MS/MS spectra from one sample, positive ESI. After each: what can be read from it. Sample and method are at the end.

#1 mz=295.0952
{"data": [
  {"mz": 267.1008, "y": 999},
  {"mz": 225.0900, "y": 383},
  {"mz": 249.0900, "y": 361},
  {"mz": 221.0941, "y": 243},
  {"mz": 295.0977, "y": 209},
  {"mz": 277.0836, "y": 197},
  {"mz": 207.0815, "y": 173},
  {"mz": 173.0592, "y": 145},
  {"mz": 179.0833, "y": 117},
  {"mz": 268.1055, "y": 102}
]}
Ion formula C18H15O4+; adduct and structure open. Confidence 1.00. RT = 275 s.
Peak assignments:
- m/z 295.0977 C18H15O4+ precursor
- m/z 277.0836 C18H13O3+ loss of H2O
- m/z 267.1008 C17H15O3+ loss of CO
- m/z 249.0900 C17H13O2+ loss of CH2O2
- m/z 225.0900 C15H13O2+ loss of C3H2O2
- m/z 221.0941 C16H13O+ loss of C2H2O3
- m/z 173.0592 C11H9O2+

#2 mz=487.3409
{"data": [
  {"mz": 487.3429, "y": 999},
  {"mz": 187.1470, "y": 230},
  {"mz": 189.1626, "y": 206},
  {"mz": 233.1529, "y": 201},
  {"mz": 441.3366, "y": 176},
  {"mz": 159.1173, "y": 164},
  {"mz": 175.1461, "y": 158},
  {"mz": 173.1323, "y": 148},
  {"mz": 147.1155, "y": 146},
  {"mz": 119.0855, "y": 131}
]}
Ion formula C30H47O5+; adduct and structure open. Likely class: Prenol lipids. Confidence 0.99. RT = 348 s.
Peak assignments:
- m/z 487.3429 C30H47O5+ precursor
- m/z 441.3366 C29H45O3+ loss of CH2O2
- m/z 233.1529 C15H21O2+
- m/z 189.1626 C14H21+
- m/z 187.1470 C14H19+
- m/z 175.1461 C13H19+
- m/z 173.1323 C13H17+
- m/z 147.1155 C11H15+
- m/z 119.0855 C9H11+

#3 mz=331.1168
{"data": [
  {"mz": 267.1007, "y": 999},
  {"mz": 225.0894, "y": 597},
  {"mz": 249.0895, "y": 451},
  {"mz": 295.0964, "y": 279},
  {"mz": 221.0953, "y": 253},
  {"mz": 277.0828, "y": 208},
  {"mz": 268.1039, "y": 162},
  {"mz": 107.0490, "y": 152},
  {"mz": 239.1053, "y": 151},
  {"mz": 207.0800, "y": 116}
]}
C18H19O6+; most likely C18H18O6 as [M+H]+. No structure assigned. Confidence 1.00. RT = 275 s.
Peak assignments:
- m/z 295.0964 C18H15O4+ loss of 2 H2O
- m/z 277.0828 C18H13O3+ loss of 3 H2O
- m/z 267.1007 C17H15O3+ loss of CH2O2 + H2O
- m/z 249.0895 C17H13O2+ loss of CH6O4
- m/z 239.1053 C16H15O2+ loss of C2H4O4
- m/z 225.0894 C15H13O2+
- m/z 221.0953 C16H13O+
- m/z 207.0800 C15H11O+
- m/z 107.0490 C7H7O+

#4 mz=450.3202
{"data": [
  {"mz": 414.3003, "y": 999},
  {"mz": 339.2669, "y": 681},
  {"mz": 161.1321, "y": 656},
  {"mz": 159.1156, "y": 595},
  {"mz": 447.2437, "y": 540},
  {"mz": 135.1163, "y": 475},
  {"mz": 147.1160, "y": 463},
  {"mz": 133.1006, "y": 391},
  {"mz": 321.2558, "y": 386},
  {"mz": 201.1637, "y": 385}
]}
Tentative: Glycoursodeoxycholic acid (C26H43NO5, [M+H]+), C12C(O)CC3CC(O)CCC3(C)C1CCC1(C)C(C(C)CCC(=O)NCC(=O)O)CCC21, or a close isomer. Could also be glycodeoxycholic acid (CC(CCC(=O)NCC(=O)O)C1CCC2C3CCC4CC(O)CCC4(C)C3CC(O)C12C). Class: Lipids and lipid-like molecules > Steroids and steroid derivatives. RT = 337 s.
Peak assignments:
- m/z 414.3003 C26H40NO3+ loss of 2 H2O
- m/z 339.2669 C24H35O+
- m/z 321.2558 C24H33+
- m/z 201.1637 C15H21+
- m/z 161.1321 C12H17+
- m/z 159.1156 C12H15+
- m/z 147.1160 C11H15+
- m/z 135.1163 C10H15+
- m/z 133.1006 C10H13+

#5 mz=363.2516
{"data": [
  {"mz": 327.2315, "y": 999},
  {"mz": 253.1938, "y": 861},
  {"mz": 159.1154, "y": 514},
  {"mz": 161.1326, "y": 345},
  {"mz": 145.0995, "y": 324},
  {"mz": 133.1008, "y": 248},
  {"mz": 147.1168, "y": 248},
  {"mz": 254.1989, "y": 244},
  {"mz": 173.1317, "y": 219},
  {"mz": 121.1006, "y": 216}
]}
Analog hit: Cygnocholic acid | CC(CCC(=O)O)C1CC(O)C2C3C(O)CC4CC(O)CCC4(C)C3CCC12C | [M+H-H2O]+ | delta -28.0313 | -C2H4. That gives C22H35O4+. The link is tentative. RT = 308 s.
Peak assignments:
- m/z 327.2315 C22H31O2+ loss of 2 H2O
- m/z 173.1317 C13H17+
- m/z 161.1326 C12H17+
- m/z 159.1154 C12H15+
- m/z 147.1168 C11H15+
- m/z 145.0995 C11H13+
- m/z 133.1008 C10H13+
- m/z 121.1006 C9H13+

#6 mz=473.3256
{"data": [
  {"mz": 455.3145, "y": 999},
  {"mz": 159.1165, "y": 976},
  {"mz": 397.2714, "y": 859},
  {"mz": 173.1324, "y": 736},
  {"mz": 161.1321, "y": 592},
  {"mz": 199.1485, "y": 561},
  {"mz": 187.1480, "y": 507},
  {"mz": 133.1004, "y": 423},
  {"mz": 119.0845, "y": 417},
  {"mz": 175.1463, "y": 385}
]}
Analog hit: a known compound | C=C(C)C1CCC2(C(=O)O)CCC3(C)C(CCC4C5(C)CCC(=O)C(C)(C)C5C(O)CC43C)C12 | [M+H]+ | delta +1.9793 | +O -CH2. Formula C29H44O5, [M+H]+. The formula is firmer than the structure. RT = 347 s.
Peak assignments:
- m/z 455.3145 C29H43O4+ loss of H2O
- m/z 199.1485 C15H19+
- m/z 187.1480 C14H19+
- m/z 175.1463 C13H19+
- m/z 173.1324 C13H17+
- m/z 161.1321 C12H17+
- m/z 159.1165 C12H15+
- m/z 133.1004 C10H13+
- m/z 119.0845 C9H11+

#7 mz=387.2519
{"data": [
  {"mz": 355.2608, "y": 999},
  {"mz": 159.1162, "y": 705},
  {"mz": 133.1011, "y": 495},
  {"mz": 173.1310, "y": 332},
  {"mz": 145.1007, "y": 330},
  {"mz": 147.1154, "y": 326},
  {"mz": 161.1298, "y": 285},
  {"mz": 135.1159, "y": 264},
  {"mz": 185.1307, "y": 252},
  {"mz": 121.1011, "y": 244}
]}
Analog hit: 1beta,3alpha,7alpha-Trihydroxy-5beta-cholan-24-oic Acid | CC(CCC(=O)O)C1CCC2C3C(O)CC4CC(O)CC(O)C4(C)C3CCC12C | [M+H-2H2O]+ | delta +13.9793 | +O -H2. That gives C24H35O4+. Most simply CH2 oxidized to a carbonyl, position undetermined. The scaffold is a hypothesis. RT = 350 s.
Peak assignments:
- m/z 185.1307 C14H17+
- m/z 173.1310 C13H17+
- m/z 159.1162 C12H15+
- m/z 147.1154 C11H15+
- m/z 145.1007 C11H13+
- m/z 135.1159 C10H15+
- m/z 133.1011 C10H13+
- m/z 121.1011 C9H13+

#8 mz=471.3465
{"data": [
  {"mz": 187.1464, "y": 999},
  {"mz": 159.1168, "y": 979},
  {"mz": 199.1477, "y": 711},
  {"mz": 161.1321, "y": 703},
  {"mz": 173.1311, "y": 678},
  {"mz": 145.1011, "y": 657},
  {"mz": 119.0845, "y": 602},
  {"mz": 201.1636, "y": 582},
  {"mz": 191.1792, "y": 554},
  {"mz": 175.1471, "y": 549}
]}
C30H47O4+; most likely C30H46O4 as [M+H]+. No structure assigned. Likely class: Prenol lipids. Confidence 0.92. RT = 354 s.
Peak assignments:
- m/z 201.1636 C15H21+
- m/z 199.1477 C15H19+
- m/z 191.1792 C14H23+
- m/z 187.1464 C14H19+
- m/z 175.1471 C13H19+
- m/z 173.1311 C13H17+
- m/z 161.1321 C12H17+
- m/z 159.1168 C12H15+
- m/z 145.1011 C11H13+
- m/z 119.0845 C9H11+

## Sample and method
Organism: Rattus norvegicus
Acquired on: impact
Study design: Untargeted LC-MS/MS metabolomics of rat cecal contents arranged in a 96-deep-well plate, with blank wells interleaved between samples.
Method: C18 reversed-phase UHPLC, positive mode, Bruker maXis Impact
Material: cecal content
